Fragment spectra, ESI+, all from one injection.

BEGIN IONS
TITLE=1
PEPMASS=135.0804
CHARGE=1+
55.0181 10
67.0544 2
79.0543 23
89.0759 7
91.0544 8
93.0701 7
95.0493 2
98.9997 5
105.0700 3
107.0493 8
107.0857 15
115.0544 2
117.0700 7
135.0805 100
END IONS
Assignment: Ion formula C9H11O+; adduct and structure open. Retention time: 719 s.
Peak formulas, by exact mass: 135.0805: C9H11O+ precursor; 117.0700: C9H9+ loss of H2O; 107.0857: C8H11+ loss of CO; 107.0493: C7H7O+ loss of C2H4; 105.0700: C8H9+ loss of CH2O; 95.0493: C6H7O+ loss of C3H4; 93.0701: C7H9+ loss of C2H2O; 91.0544: C7H7+ loss of C2H4O; 79.0543: C6H7+ loss of C3H4O; 67.0544: C5H7+ loss of C4H4O; 55.0181: C3H3O+ loss of C6H8

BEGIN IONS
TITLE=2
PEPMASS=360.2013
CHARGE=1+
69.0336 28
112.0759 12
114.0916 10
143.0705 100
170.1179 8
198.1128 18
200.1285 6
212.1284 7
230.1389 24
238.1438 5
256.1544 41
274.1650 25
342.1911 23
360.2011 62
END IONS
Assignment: Likely formula C17H29NO7 ([M+H]+, ion C17H30NO7+). Retention time: 731 s.
Peak formulas, by exact mass: 360.2011: C17H30NO7+ precursor; 342.1911: C17H28NO6+ loss of H2O; 274.1650: C13H24NO5+ loss of C4H6O2; 256.1544: C13H22NO4+ loss of C4H8O3; 238.1438: C13H20NO3+ loss of C4H10O4; 230.1389: C11H20NO4+ loss of C6H10O3; 212.1284: C11H18NO3+ loss of C6H12O4; 200.1285: C10H18NO3+ loss of C7H12O4; 198.1128: C10H16NO3+ loss of C7H14O4; 170.1179: C9H16NO2+ loss of C8H14O5; 143.0705: C7H11O3+; 114.0916: C6H12NO+; 112.0759: C6H10NO+; 69.0336: C4H5O+
Possible structures for C17H29NO7 [M+H]+ (probability): C=C(C)C(=O)OCC(O)CN(CC(C)O)CC(O)COC(=O)C(=C)C (in silico) (0.14); none of these (0.86)

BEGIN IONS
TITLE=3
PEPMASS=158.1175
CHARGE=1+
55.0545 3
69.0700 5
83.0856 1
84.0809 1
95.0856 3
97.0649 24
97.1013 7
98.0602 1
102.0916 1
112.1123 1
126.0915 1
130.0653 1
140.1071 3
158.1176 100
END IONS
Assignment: Ion formula C8H16NO2+; adduct and structure open. Retention time: 720 s.
Peak formulas, by exact mass: 158.1176: C8H16NO2+ precursor; 140.1071: C8H14NO+ loss of H2O; 112.1123: C7H14N+ loss of CH2O2; 102.0916: C5H12NO+ loss of C3H4O; 98.0602: C5H8NO+ loss of C3H8O; 97.1013: C7H13+ loss of CH3NO2; 97.0649: C6H9O+ loss of C2H7NO; 95.0856: C7H11+ loss of CH5NO2; 83.0856: C6H11+ loss of C2H5NO2; 69.0700: C5H9+ loss of C3H7NO2; 55.0545: C4H7+ loss of C4H9NO2

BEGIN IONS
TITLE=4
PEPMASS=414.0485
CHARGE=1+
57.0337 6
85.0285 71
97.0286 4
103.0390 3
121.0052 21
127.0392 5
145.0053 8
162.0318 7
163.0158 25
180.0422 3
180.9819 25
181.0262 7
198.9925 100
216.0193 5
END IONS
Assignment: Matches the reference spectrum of Sucralose. Formula C12H19Cl3O8, ion [M+NH4]+, structure C1(OC2(CCl)OC(CCl)C(O)C2O)OC(CO)C(Cl)C(O)C1O. Stereochemistry is not determined. Belongs to Organic oxygen compounds > Organooxygen compounds. Retention time: 726 s.
Peak formulas, by exact mass: 198.9925: C6H9Cl2O3+; 180.9819: C6H7Cl2O2+; 180.0422: C6H11ClNO3+; 163.0158: C6H8ClO3+; 162.0318: C6H9ClNO2+; 145.0053: C6H6ClO2+; 127.0392: C6H7O3+; 121.0052: C4H6ClO2+; 85.0285: C4H5O2+

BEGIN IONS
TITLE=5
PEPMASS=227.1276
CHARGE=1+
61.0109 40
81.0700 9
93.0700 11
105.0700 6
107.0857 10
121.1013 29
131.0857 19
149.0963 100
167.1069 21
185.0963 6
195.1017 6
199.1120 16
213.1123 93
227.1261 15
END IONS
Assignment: Likely formula C12H18O4 ([M+H]+, ion C12H19O4+). Retention time: 729 s.
Peak formulas, by exact mass: 227.1261: C12H19O4+ precursor; 213.1123: C11H17O4+ loss of CH2; 195.1017: C11H15O3+ loss of CH4O; 167.1069: C10H15O2+ loss of C2H4O2; 149.0963: C10H13O+ loss of C2H6O3; 131.0857: C10H11+ loss of C2H8O4; 121.1013: C9H13+ loss of C3H6O4; 107.0857: C8H11+ loss of C4H8O4; 105.0700: C8H9+ loss of C4H10O4; 93.0700: C7H9+ loss of C5H10O4; 81.0700: C6H9+ loss of C6H10O4

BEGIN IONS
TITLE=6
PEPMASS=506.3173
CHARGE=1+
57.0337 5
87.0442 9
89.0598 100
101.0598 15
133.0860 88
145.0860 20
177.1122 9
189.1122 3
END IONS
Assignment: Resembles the [M+NH4]+ spectrum of undecaethylene glycol (OCCOCCOCCOCCOCCOCCOCCOCCOCCOCCOCCO, m/z 520.3328); the precursor differs by -CH2. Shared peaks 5, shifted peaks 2. Likely C21H44O12, observed as [M+NH4]+. Likely change: one CH2 fewer (demethylated form or lower homolog). Treat the relationship as a lead only. Retention time: 716 s.
Peak formulas, by exact mass: 177.1122: C8H17O4+; 133.0860: C6H13O3+; 89.0598: C4H9O2+; 87.0442: C4H7O2+

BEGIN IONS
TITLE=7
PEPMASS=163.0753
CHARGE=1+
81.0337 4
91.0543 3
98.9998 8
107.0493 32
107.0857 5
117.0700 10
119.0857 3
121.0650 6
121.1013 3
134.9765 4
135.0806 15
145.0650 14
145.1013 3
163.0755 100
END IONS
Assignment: Ion formula C10H11O2+; adduct and structure open. Retention time: 716 s.
Peak formulas, by exact mass: 163.0755: C10H11O2+ precursor; 145.0650: C10H9O+ loss of H2O; 135.0806: C9H11O+ loss of CO; 121.0650: C8H9O+ loss of C2H2O; 119.0857: C9H11+ loss of CO2; 117.0700: C9H9+ loss of CH2O2; 107.0857: C8H11+ loss of C2O2; 107.0493: C7H7O+ loss of C3H4O; 91.0543: C7H7+ loss of C3H4O2; 81.0337: C5H5O+ loss of C5H6O

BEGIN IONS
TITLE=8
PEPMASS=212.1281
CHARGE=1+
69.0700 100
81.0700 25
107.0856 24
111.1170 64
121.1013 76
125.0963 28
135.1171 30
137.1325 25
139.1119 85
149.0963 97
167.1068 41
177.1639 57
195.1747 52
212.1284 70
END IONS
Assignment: Ion formula C11H18NO3+; adduct and structure open. Retention time: 739 s.
Peak formulas, by exact mass: 212.1284: C11H18NO3+ precursor; 167.1068: C10H15O2+ loss of CH3NO; 149.0963: C10H13O+ loss of CH5NO2; 139.1119: C9H15O+ loss of C2H3NO2; 137.1325: C10H17+ loss of CHNO3; 135.1171: C10H15+ loss of CH3NO3; 125.0963: C8H13O+ loss of C3H5NO2; 121.1013: C9H13+ loss of C2H5NO3; 111.1170: C8H15+ loss of C3H3NO3; 107.0856: C8H11+ loss of C3H7NO3; 81.0700: C6H9+ loss of C5H9NO3; 69.0700: C5H9+ loss of C6H9NO3

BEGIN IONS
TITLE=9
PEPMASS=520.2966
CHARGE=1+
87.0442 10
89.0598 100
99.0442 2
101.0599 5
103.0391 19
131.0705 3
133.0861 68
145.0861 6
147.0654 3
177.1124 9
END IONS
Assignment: Likely formula C21H42O13 ([M+NH4]+, ion C21H46NO13+). Retention time: 722 s.
Peak formulas, by exact mass: 177.1124: C8H17O4+; 145.0861: C7H13O3+; 133.0861: C6H13O3+; 103.0391: C4H7O3+; 101.0599: C5H9O2+; 89.0598: C4H9O2+; 87.0442: C4H7O2+

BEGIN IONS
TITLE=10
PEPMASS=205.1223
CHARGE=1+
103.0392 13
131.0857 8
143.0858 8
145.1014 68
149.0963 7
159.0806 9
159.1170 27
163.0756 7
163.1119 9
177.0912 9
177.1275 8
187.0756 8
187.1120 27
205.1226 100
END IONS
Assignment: Ion formula C13H17O2+; adduct and structure open. Retention time: 740 s.
Peak formulas, by exact mass: 205.1226: C13H17O2+ precursor; 187.1120: C13H15O+ loss of H2O; 177.1275: C12H17O+ loss of CO; 177.0912: C11H13O2+ loss of C2H4; 163.1119: C11H15O+ loss of C2H2O; 163.0756: C10H11O2+ loss of C3H6; 159.1170: C12H15+ loss of CH2O2; 159.0806: C11H11O+ loss of C2H6O; 149.0963: C10H13O+ loss of C3H4O; 145.1014: C11H13+ loss of C2H4O2; 143.0858: C11H11+ loss of C2H6O2; 131.0857: C10H11+ loss of C3H6O2

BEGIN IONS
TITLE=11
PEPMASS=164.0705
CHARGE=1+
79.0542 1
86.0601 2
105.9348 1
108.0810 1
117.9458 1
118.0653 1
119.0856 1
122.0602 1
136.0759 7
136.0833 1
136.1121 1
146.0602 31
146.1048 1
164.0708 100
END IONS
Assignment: Ion formula C9H10NO2+; adduct and structure open. Retention time: 733 s.
Peak formulas, by exact mass: 164.0708: C9H10NO2+ precursor; 146.0602: C9H8NO+ loss of H2O; 136.0759: C8H10NO+ loss of CO; 122.0602: C7H8NO+ loss of C2H2O

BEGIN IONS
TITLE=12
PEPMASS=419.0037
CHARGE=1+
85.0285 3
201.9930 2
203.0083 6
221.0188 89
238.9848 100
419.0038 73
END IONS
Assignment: [M+Na]+ of C12H19Cl3O8: Sucralose, OCC1OC(OC2(CCl)OC(CCl)C(O)C2O)C(O)C(O)C1Cl, or an isomer much like it. Class: Organooxygen compounds. Retention time: 717 s.
Peak formulas, by exact mass: 419.0038: C12H19Cl3NaO8+ precursor; 238.9848: C6H10Cl2NaO4+ loss of C6H9ClO4; 221.0188: C6H11ClNaO5+ loss of C6H8Cl2O3; 203.0083: C6H9ClNaO4+
Possible structures for C12H19Cl3O8 [M+Na]+ (probability): Sucralose, OCC1OC(OC2(CCl)OC(CCl)C(O)C2O)C(O)C(O)C1Cl (0.50); none of these (0.50)

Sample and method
MS platform: Q Exactive HF
Study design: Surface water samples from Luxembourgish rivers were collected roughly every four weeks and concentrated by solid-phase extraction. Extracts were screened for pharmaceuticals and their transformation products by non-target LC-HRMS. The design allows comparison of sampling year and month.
Method: LC-HRMS Q Exactive HF, positive mode
Material: river surface water
Setting: river, Luxembourg monitoring
Extract: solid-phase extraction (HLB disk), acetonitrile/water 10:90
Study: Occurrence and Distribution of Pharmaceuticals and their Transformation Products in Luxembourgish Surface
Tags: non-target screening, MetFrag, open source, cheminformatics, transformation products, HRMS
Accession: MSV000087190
